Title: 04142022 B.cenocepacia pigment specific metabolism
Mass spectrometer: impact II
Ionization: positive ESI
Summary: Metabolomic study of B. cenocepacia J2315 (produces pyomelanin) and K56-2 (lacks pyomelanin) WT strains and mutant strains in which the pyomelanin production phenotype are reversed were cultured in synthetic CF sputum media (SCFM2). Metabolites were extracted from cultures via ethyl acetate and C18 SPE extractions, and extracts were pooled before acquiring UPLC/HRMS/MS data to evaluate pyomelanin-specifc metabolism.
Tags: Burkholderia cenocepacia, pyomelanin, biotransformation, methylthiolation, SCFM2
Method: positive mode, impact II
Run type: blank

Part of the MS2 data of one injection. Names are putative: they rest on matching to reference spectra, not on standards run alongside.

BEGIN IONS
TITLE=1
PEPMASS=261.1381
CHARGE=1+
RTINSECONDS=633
261.1382 100 precursor
183.0916 37 C12H11N2+ loss of C6H6
156.0804 19 C11H10N+
129.0693 14 C10H9+
169.0760 12 C11H9N2+ loss of C7H8
91.0539 12 C7H7+
170.0826 8 C11H10N2+•
184.0959 6
115.0540 5 C9H7+
130.0659 4
128.0617 3
157.0847 2
117.0566 2
182.0828 2
168.0692 2
103.0537 2 C8H7+
116.0579 2
143.0713 2
154.0653 2 C11H8N+
142.0647 1
END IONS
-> Likely formula C18H16N2 ([M+H]+, ion C18H17N2+). (p = 1.00)

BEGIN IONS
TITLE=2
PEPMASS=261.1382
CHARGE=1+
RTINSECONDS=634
261.1385 100 precursor
183.0912 38 C12H11N2+ loss of C6H6
156.0808 21 C11H10N+
169.0765 15 C11H9N2+ loss of C7H8
91.0539 15 C7H7+
129.0695 14 C10H9+
170.0832 7 C11H10N2+•
115.0534 5 C9H7+
184.0947 5
130.0677 5
128.0601 3
168.0684 3
182.0846 3
157.0830 2
143.0733 2
103.0536 2 C8H7+
END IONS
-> Likely formula C18H16N2 ([M+H]+, ion C18H17N2+). (p = 1.00)

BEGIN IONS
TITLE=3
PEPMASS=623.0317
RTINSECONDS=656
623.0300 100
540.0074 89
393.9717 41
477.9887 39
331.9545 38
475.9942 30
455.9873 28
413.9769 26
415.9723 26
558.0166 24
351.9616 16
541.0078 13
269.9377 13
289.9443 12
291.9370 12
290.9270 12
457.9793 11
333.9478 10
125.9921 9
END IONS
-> No confident match or formula.

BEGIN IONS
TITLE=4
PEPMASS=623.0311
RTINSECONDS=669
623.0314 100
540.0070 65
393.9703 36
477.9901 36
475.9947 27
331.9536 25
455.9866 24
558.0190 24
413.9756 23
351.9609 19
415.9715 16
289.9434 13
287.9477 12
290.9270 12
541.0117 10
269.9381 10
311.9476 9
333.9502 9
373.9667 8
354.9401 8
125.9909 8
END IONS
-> Unassigned.

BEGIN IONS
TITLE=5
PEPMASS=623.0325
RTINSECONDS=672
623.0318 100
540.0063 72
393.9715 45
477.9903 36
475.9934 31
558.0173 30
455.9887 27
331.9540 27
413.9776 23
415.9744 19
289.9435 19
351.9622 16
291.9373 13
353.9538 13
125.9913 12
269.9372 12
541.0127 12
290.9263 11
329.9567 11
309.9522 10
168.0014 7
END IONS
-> Unknown.

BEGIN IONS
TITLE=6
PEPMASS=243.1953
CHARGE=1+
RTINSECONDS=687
95.0852 100 C7H11+
183.1741 98 C12H23O+ loss of C2H4O2
109.1010 64 C8H13+
165.1641 47 C12H21+ loss of C2H6O3
81.0693 32 C6H9+
83.0847 17 C6H11+
184.1769 12
189.1631 10 C14H21+ loss of 3 H2O
97.1003 9 C7H13+
67.0537 9 C5H7+
123.1165 8 C9H15+
96.0883 7
79.0543 6 C6H7+
166.1675 6
93.0692 5 C7H9+
225.1846 5 C14H25O2+ loss of H2O
107.0843 4 C8H11+
END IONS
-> Composition C14H27O3+; not identified further. (p = 1.00).
Possible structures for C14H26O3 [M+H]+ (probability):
- [(Z)-12-hydroxydodec-9-enyl] acetate, CC(=O)OCCCCCCCCC=CCCO (0.15)
- other (0.85)

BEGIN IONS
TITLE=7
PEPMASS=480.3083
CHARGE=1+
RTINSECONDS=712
339.2896 100 C21H39O3+
480.3078 60 precursor
340.2922 22
462.2971 20 C23H45NO6P+ loss of H2O
308.2946 17 C20H38NO+
95.0854 11 C7H11+
419.2570 8
83.0851 7 C6H11+
109.1007 7 C8H13+
98.9837 6 H4O4P+
216.0636 6
121.1015 6 C9H13+
81.0693 6 C6H9+
135.1171 6 C10H15+
97.1004 6 C7H13+
155.0104 6 C3H8O5P+
309.2979 5
463.3013 4
173.0201 3
198.0516 3
265.2531 3
69.0686 3
124.0153 3
149.1316 3
123.1158 2
111.1160 2
END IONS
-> Fragments are those of a lysophosphatidylethanolamine. Mass fits LPE 18:1, C23H46NO7P, as [M+H]+. The chain is known only by its carbons and double bonds.

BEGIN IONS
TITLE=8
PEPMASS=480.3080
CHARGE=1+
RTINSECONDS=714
339.2892 100 C21H39O3+
480.3082 57 precursor
340.2926 22
462.2986 19
308.2947 19 C20H38NO+
95.0853 12 C7H11+
83.0852 10 C6H11+
98.9836 8 H4O4P+
81.0694 7 C6H9+
419.2557 7 C21H40O6P+ loss of C2H7NO
97.1006 7 C7H13+
109.1006 7 C8H13+
121.1012 6 C9H13+
216.0628 6 C5H15NO6P+
155.0096 5 C3H8O5P+
463.3010 5
135.1176 4
107.0857 4 C8H11+
309.2960 4
69.0691 4
198.0523 4
111.1163 3
93.0694 3
265.2527 3
67.0535 3
173.0212 2
149.1327 2
142.0262 2
END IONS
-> Fragments are those of a lysophosphatidylethanolamine. Mass fits LPE 18:1, C23H46NO7P, as [M+H]+. Double-bond position and branching are not determined.

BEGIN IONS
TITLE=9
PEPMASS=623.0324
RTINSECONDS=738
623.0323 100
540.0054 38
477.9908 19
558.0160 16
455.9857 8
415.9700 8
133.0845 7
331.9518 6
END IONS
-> No confident match or formula.

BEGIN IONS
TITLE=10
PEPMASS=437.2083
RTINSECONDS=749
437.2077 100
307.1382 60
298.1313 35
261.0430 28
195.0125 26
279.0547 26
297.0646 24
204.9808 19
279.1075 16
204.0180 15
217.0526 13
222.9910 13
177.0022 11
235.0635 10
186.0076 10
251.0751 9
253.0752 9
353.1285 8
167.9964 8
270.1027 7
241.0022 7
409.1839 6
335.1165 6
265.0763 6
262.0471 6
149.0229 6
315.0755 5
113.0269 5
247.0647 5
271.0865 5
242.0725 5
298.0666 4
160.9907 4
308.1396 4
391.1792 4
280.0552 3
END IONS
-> No annotation.

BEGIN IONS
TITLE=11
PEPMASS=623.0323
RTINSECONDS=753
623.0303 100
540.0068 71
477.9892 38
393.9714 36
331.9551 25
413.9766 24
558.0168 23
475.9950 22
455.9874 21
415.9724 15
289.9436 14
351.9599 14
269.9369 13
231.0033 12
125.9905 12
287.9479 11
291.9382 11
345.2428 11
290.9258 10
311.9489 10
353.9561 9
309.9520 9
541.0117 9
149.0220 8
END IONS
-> No annotation.

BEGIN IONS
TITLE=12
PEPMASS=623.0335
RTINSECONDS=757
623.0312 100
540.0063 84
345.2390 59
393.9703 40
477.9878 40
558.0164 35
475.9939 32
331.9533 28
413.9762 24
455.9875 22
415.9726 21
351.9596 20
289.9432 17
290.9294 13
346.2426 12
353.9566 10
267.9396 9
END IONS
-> Unknown.

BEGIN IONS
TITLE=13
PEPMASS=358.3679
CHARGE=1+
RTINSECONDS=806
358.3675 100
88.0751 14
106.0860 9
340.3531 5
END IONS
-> Composition C22H48NO2+; not identified further. (p = 1.00)

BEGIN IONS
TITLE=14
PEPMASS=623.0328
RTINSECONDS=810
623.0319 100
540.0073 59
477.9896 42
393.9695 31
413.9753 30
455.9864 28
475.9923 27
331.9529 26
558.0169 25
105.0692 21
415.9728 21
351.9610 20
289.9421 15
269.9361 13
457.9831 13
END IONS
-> Unassigned.

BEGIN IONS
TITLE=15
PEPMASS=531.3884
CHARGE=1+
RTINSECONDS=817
531.3859 100 precursor
513.3788 58 C29H53O7+ loss of H2O
514.3834 19
303.1451 4
345.3000 3 C20H41O4+
291.1447 2
483.3316 2
181.0860 2
END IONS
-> Formula only (level 4): C29H54O8, [M+H]+.

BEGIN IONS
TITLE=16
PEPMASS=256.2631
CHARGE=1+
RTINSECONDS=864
256.2629 100 precursor
88.0750 11 C4H10NO+
102.0910 7 C5H12NO+
74.0594 3 C3H8NO+
116.1062 2 C6H14NO+
83.0849 1 C6H11+
97.1001 1 C7H13+
130.1224 1 C7H16NO+
95.0851 1
144.1382 1 C8H18NO+
89.0788 1
71.0850 1 C5H11+
100.0747 1 C5H10NO+
81.0694 1 C6H9+
69.0689 1 C5H9+
END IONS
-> Palmitamide, C16H33NO, [M+H]+, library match (level 2). SMILES CCCCCCCCCCCCCCCC(N)=O Chain isomers are possible.

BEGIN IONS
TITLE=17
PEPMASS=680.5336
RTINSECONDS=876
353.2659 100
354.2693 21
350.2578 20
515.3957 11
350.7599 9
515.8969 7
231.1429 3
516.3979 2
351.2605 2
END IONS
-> Not annotated.

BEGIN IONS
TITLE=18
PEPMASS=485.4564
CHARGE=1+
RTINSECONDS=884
243.2321 100 C15H31O2+
225.2208 28 C15H29O+
95.0852 28 C7H11+
111.1166 24 C8H15+
207.2111 21 C15H27+
97.1004 17 C7H13+
261.2417 16 C15H33O3+
109.1014 16 C8H13+
125.1321 16 C9H17+
85.1008 16 C6H13+
137.1318 15 C10H17+
123.1162 15 C9H15+
244.2354 13
81.0693 12 C6H9+
151.1470 11 C11H19+
83.0848 11 C6H11+
71.0848 6 C5H11+
69.0690 5 C5H9+
226.2230 5
103.0748 5 C5H11O2+
89.0597 4
END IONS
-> Composition C30H61O4+; not identified further. (p = 0.99)
